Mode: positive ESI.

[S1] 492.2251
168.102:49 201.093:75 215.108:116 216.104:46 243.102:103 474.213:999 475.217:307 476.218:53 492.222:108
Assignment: Not annotated. Eluted at 2.7 min.

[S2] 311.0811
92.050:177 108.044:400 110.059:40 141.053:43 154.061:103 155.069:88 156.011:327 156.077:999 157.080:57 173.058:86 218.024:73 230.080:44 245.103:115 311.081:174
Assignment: Putatively Sulfadimethoxine (C12H14N4O4S, [M+H]+): COc1cc(NS(=O)(=O)c2ccc(N)cc2)nc(OC)n1 Alternative with the same formula: Sulfadoxine (COc1ncnc(NS(=O)(=O)c2ccc(N)cc2)c1OC). (Benzene and substituted derivatives). Eluted at 4.4 min.
Assigned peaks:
92.050 C6H6N+
108.044 C6H6NO+
154.061 C6H8N3O2+ loss of C6H7NO2S
156.011 C6H6NO2S+ loss of C6H9N3O2
156.077 C6H10N3O2+ loss of C6H5NO2S
218.024 C6H8N3O4S+ loss of C6H7N
245.103 C12H13N4O2+ loss of H2O2S
311.081 C12H15N4O4S+ precursor

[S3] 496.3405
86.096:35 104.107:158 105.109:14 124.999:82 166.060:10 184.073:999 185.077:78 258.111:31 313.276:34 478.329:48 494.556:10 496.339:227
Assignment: Lipid: LPC 16:0 (C24H50NO7P, [M+H]+). The spectrum gives chain length, not branching or attachment site. Eluted at 7.0 min.
Assigned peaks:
104.107 C5H14NO+
124.999 C2H6O4P+
184.073 C5H15NO4P+
478.329 C24H49NO6P+ loss of H2O
496.339 C24H51NO7P+ precursor

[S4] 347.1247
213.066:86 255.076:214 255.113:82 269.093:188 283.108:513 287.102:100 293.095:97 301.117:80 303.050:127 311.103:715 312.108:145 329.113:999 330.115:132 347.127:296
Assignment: Likely formula C17H18N2O6 ([M+H]+, ion C17H19N2O6+). Eluted at 3.9 min.
Possible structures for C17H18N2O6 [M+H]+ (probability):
O=Cc1cc(CCC(=O)O)c(Cc2[nH]c(C=O)cc2CCC(=O)O)[nH]1: 0.20
other: 0.80
Assigned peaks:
213.066 C12H9N2O2+ loss of C5H10O4
255.076 C14H11N2O3+ loss of C3H8O3
255.113 C15H15N2O2+ loss of C2H4O4
269.093 C15H13N2O3+ loss of C2H6O3
283.108 C16H15N2O3+ loss of CH2O2 + H2O
287.102 C15H15N2O4+ loss of C2H4O2
301.117 C16H17N2O4+ loss of CH2O2
311.103 C17H15N2O4+ loss of 2 H2O
329.113 C17H17N2O5+ loss of H2O
347.127 C17H19N2O6+ precursor

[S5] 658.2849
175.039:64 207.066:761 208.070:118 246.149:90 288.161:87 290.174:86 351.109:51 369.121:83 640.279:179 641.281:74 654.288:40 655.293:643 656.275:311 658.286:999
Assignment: Not annotated. Eluted at 4.0 min.

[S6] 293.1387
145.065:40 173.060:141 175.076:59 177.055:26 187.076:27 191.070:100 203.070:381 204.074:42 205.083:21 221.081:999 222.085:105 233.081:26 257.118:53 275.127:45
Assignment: Composition C16H21O5+; not identified further. Likely class: Benzopyrans. Eluted at 4.6 min.
Possible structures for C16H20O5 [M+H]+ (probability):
Coriandrone B, COc1cc2c(c3c1CC(O)C(C)(C)O3)C(=O)OC(C)C2: 0.15
C=C(C)C(O)Cc1c(OC)cc2c(c1O)C(=O)OC(C)C2: 0.07
COc1cc2c(c(O)c1CC1OC1(C)C)C(=O)OC(C)C2 (in silico): 0.05
Coriandrone A, COc1cc2c(c3c1CC(C(C)(C)O)O3)C(=O)OC(C)C2: 0.05
other: 0.68
Assigned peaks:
173.060 C11H9O2+ loss of C5H12O3
175.076 C11H11O2+ loss of C5H10O3
191.070 C11H11O3+ loss of C5H10O2
203.070 C12H11O3+ loss of C4H10O2
221.081 C12H13O4+ loss of C4H8O
257.118 C16H17O3+ loss of 2 H2O
275.127 C16H19O4+ loss of H2O

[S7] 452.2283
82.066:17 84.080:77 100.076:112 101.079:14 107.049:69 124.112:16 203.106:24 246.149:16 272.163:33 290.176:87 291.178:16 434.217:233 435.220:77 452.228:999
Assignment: Tentative composition C23H34NO8+. Eluted at 0.9 min.
Assigned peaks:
84.080 C5H10N+
100.076 C5H10NO+
107.049 C7H7O+
124.112 C8H14N+
203.106 C13H15O2+
246.149 C15H20NO2+
272.163 C17H22NO2+ loss of C6H12O6
290.176 C17H24NO3+ loss of C6H10O5
434.217 C23H32NO7+ loss of H2O
452.228 C23H34NO8+ precursor

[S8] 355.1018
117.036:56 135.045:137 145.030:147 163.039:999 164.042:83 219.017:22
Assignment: Tentative composition C16H19O9+. This ion alone may not settle the call. Eluted at 2.1 min.
Assigned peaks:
135.045 C8H7O2+
163.039 C9H7O3+ loss of C7H12O6

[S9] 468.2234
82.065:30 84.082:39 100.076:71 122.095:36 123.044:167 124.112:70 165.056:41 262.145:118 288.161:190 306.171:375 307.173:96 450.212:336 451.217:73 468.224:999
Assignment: Tentative composition C23H34NO9+. Eluted at 1.2 min.
Assigned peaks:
82.065 C5H8N+
84.082 C5H10N+
100.076 C5H10NO+
123.044 C7H7O2+
124.112 C8H14N+
262.145 C15H20NO3+
288.161 C17H22NO3+ loss of C6H12O6
306.171 C17H24NO4+ loss of C6H10O5
450.212 C23H32NO8+ loss of H2O
468.224 C23H34NO9+ precursor

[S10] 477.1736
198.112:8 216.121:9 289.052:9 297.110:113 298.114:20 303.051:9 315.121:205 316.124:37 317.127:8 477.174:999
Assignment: Likely formula C22H30O10 ([M+Na]+, ion C22H30NaO10+). Eluted at 4.2 min.
Assigned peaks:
289.052 C9H14NaO9+ loss of C13H16O
297.110 C16H18NaO4+ loss of C6H12O6
315.121 C16H20NaO5+ loss of C6H10O5
477.174 C22H30NaO10+ precursor

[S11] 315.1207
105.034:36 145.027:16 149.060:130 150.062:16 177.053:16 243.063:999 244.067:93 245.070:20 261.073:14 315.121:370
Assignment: Composition C16H20NaO5+; not identified further. Likely class: Benzopyrans. This ion alone may not settle the call. Eluted at 4.6 min.
Assigned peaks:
149.060 C9H9O2+ loss of C7H11NaO3
243.063 C12H12NaO4+ loss of C4H8O
315.121 C16H20NaO5+ precursor

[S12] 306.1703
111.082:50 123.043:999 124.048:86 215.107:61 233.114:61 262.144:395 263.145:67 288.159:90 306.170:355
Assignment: Composition C17H24NO4+; not identified further. Eluted at 1.2 min.
Assigned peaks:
123.043 C7H7O2+ loss of C10H17NO2
215.107 C14H15O2+ loss of C3H9NO2
262.144 C15H20NO3+ loss of C2H4O
288.159 C17H22NO3+ loss of H2O
306.170 C17H24NO4+ precursor

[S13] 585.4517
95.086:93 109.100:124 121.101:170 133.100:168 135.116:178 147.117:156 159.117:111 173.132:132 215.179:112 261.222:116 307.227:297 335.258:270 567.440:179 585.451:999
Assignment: Tentative composition C37H61O5+. Eluted at 9.2 min.
Assigned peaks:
95.086 C7H11+
109.100 C8H13+
121.101 C9H13+
133.100 C10H13+
135.116 C10H15+
147.117 C11H15+
159.117 C12H15+
173.132 C13H17+
215.179 C16H23+
261.222 C18H29O+
307.227 C19H31O3+
335.258 C21H35O3+
567.440 C37H59O4+ loss of H2O
585.451 C37H61O5+ precursor

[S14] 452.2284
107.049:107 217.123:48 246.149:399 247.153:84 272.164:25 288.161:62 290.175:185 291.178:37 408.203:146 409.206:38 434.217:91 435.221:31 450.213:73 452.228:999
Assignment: Tentative composition C23H34NO8+. Eluted at 1.0 min.
Assigned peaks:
107.049 C7H7O+
217.123 C14H17O2+
246.149 C15H20NO2+
272.164 C17H22NO2+ loss of C6H12O6
288.161 C17H22NO3+ loss of C6H12O5
290.175 C17H24NO3+ loss of C6H10O5
408.203 C21H30NO7+ loss of C2H4O
434.217 C23H32NO7+ loss of H2O
452.228 C23H34NO8+ precursor

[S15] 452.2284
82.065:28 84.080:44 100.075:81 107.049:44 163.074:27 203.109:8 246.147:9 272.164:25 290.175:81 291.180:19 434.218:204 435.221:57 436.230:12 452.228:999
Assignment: Tentative composition C23H34NO8+. Eluted at 0.8 min.
Assigned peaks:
82.065 C5H8N+
84.080 C5H10N+
100.075 C5H10NO+
107.049 C7H7O+
163.074 C10H11O2+
272.164 C17H22NO2+ loss of C6H12O6
290.175 C17H24NO3+ loss of C6H10O5
434.218 C23H32NO7+ loss of H2O
452.228 C23H34NO8+ precursor

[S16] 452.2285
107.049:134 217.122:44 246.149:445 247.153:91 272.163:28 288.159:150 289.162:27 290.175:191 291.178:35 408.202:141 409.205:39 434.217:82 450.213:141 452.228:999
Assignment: Tentative composition C23H34NO8+. Eluted at 1.1 min.
Assigned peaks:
107.049 C7H7O+
217.122 C14H17O2+
246.149 C15H20NO2+
272.163 C17H22NO2+ loss of C6H12O6
288.159 C17H22NO3+ loss of C6H12O5
290.175 C17H24NO3+ loss of C6H10O5
408.202 C21H30NO7+ loss of C2H4O
434.217 C23H32NO7+ loss of H2O
452.228 C23H34NO8+ precursor

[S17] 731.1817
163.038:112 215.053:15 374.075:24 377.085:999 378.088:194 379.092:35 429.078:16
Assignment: Composition C32H36NaO18+; not identified further. Eluted at 2.3 min.
Assigned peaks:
163.038 C9H7O3+

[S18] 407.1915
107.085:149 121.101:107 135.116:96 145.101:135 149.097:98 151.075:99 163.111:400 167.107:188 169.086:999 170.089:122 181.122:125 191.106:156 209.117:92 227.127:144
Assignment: Likely formula C18H30O10 ([M+H]+, ion C18H31O10+). Eluted at 3.5 min.
Assigned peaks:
107.085 C8H11+
121.101 C9H13+
135.116 C10H15+
145.101 C11H13+
149.097 C10H13O+
151.075 C9H11O2+
163.111 C11H15O+
167.107 C10H15O2+
169.086 C9H13O3+
181.122 C11H17O2+
191.106 C12H15O2+
209.117 C12H17O3+ loss of C6H14O7
227.127 C12H19O4+ loss of C6H12O6

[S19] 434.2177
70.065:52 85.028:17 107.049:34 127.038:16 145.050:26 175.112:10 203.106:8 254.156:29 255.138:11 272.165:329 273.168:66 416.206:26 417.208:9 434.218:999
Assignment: Likely formula C23H31NO7 ([M+H]+, ion C23H32NO7+). Eluted at 1.0 min.
Assigned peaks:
70.065 C4H8N+
85.028 C4H5O2+
107.049 C7H7O+
145.050 C6H9O4+
272.165 C17H22NO2+ loss of C6H10O5
416.206 C23H30NO6+ loss of H2O
434.218 C23H32NO7+ precursor

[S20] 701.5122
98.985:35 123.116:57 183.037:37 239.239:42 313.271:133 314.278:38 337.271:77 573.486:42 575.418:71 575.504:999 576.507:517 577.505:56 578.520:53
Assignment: Composition C39H74O8P+; not identified further. This ion alone may not settle the call. Eluted at 7.3 min.
Assigned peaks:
123.116 C9H15+
573.486 C37H65O4+ loss of C2H9O4P
575.504 C37H67O4+ loss of C2H7O4P

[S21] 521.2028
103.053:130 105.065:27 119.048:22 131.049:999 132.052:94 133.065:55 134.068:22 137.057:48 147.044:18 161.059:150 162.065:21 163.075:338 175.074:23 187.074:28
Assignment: Composition C26H33O11+; not identified further. Eluted at 3.3 min.
Assigned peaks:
103.053 C8H7+
131.049 C9H7O+
133.065 C9H9O+
161.059 C10H9O2+
163.075 C10H11O2+

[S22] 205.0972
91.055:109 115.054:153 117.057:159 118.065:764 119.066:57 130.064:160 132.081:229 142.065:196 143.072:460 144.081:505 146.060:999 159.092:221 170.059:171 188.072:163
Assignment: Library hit: Tryptophan; C11H12N2O2; [M+H]+; c12ccccc1[nH]cc2CC(N)C(=O)O. No standard was run, so an isomer is possible. (Organoheterocyclic compounds > Indoles and derivatives). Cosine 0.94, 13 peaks. Eluted at 1.0 min.
Assigned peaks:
115.054 C9H7+ loss of C2H6N2O2
117.057 C8H7N+•
118.065 C8H8N+ from *c1c[nH]c2ccccc12
130.064 C9H8N+ indolylmethyl (quinolinium)
132.081 C9H10N+ from *Cc1c[nH]c2ccccc12
142.065 C10H8N+ loss of CH5NO2
143.072 C10H9N+•
144.081 C10H10N+ loss of CH3NO2
146.060 C9H8NO+ loss of C2H5NO
159.092 C10H11N2+ tryptophan immonium
170.059 C11H8NO+ loss of H2O + NH3

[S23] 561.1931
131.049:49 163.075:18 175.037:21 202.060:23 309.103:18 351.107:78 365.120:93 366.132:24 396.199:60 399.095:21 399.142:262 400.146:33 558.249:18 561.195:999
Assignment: Likely formula C26H34O12 ([M+Na]+, ion C26H34NaO12+). Likely class: Lignan glycosides. Eluted at 3.3 min.
Possible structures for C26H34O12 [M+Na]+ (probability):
Citrusin A, COc1cc(C=CCO)ccc1OC(CO)C(O)c1ccc(OC2OC(CO)C(O)C(O)C2O)c(OC)c1: 0.45
COc1cc(C(O)C(COC2OC(CO)C(O)C(O)C2O)Oc2ccc(C=CCO)cc2OC)ccc1O: 0.04
COc1ccc(C=CCO)cc1OC(CO)C(O)c1ccc(OC2OC(CO)C(O)C(O)C2O)c(OC)c1: 0.03
other: 0.48
Assigned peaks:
131.049 C9H7O+
163.075 C10H11O2+
175.037 C8H8NaO3+
351.107 C17H19O8+
365.120 C16H22NaO8+ loss of C10H12O4
399.142 C20H24NaO7+ loss of C6H10O5
561.195 C26H34NaO12+ precursor

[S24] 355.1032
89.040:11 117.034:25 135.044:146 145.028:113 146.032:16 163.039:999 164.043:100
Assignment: C16H18O9, seen as [M+H]+. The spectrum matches Chlorogenic Acid, O=C(C=Cc1ccc(O)c(O)c1)OC1CC(O)(C(=O)O)CC(O)C1O (MSI level 2). The isomer Cryptochlorogenic acid (O=C(C=Cc1ccc(O)c(O)c1)OC1C(O)CC(O)(C(=O)O)CC1O) fits about as well. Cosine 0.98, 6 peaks. Eluted at 2.2 min.
Assigned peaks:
117.034 C8H5O+
135.044 C8H7O2+
145.028 C9H5O2+
163.039 C9H7O3+ loss of C7H12O6

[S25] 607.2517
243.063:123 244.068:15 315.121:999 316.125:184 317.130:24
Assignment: Composition C32H40NaO10+; not identified further. Likely class: Benzopyrans. This ion alone may not settle the call. Eluted at 4.6 min.
Assigned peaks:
243.063 C12H12NaO4+
315.121 C16H20NaO5+

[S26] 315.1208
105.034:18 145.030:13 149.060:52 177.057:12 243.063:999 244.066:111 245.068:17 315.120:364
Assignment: Composition C16H20NaO5+; not identified further. Likely class: Benzopyrans. This ion alone may not settle the call. Eluted at 4.6 min.
Assigned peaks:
149.060 C9H9O2+ loss of C7H11NaO3
243.063 C12H12NaO4+ loss of C4H8O
315.120 C16H20NaO5+ precursor

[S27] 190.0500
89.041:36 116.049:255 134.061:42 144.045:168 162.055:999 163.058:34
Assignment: Kynurenic acid, C10H7NO3, [M+H]+, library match (level 2). SMILES O=C(O)c1cc(=O)c2ccccc2[nH]1. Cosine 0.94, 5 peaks. Eluted at 1.3 min.
Assigned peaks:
116.049 C8H6N+ loss of C2H2O3
134.061 C8H8NO+ loss of C2O2
144.045 C9H6NO+ loss of CH2O2
162.055 C9H8NO2+ loss of CO

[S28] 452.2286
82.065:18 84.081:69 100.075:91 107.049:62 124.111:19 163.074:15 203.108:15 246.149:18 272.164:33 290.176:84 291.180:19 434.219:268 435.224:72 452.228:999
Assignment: Tentative composition C23H34NO8+. Eluted at 0.9 min.
Assigned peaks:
82.065 C5H8N+
84.081 C5H10N+
100.075 C5H10NO+
107.049 C7H7O+
246.149 C15H20NO2+
272.164 C17H22NO2+ loss of C6H12O6
290.176 C17H24NO3+ loss of C6H10O5
434.219 C23H32NO7+ loss of H2O
452.228 C23H34NO8+ precursor

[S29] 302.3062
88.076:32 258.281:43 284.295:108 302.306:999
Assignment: Composition C18H40NO2+; not identified further. Eluted at 6.4 min.
Assigned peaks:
88.076 C4H10NO+
284.295 C18H38NO+ loss of H2O
302.306 C18H40NO2+ precursor

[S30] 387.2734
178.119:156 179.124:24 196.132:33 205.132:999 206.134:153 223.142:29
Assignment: Composition C20H36N4NaO2+; not identified further. Eluted at 4.2 min.
Assigned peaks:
205.132 C10H18N2NaO+ loss of C10H18N2O

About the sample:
Source given for the study: food metagenome
MS platform: maXis
This injection: extract: ethanol-water; material: food; method: C18 reverse phase, positive ESI, maXis Impact HD
Dataset: GFOP - Food - Plate1-26;28
Keywords: Food, Global FoodOmics, GFOP, Beverage
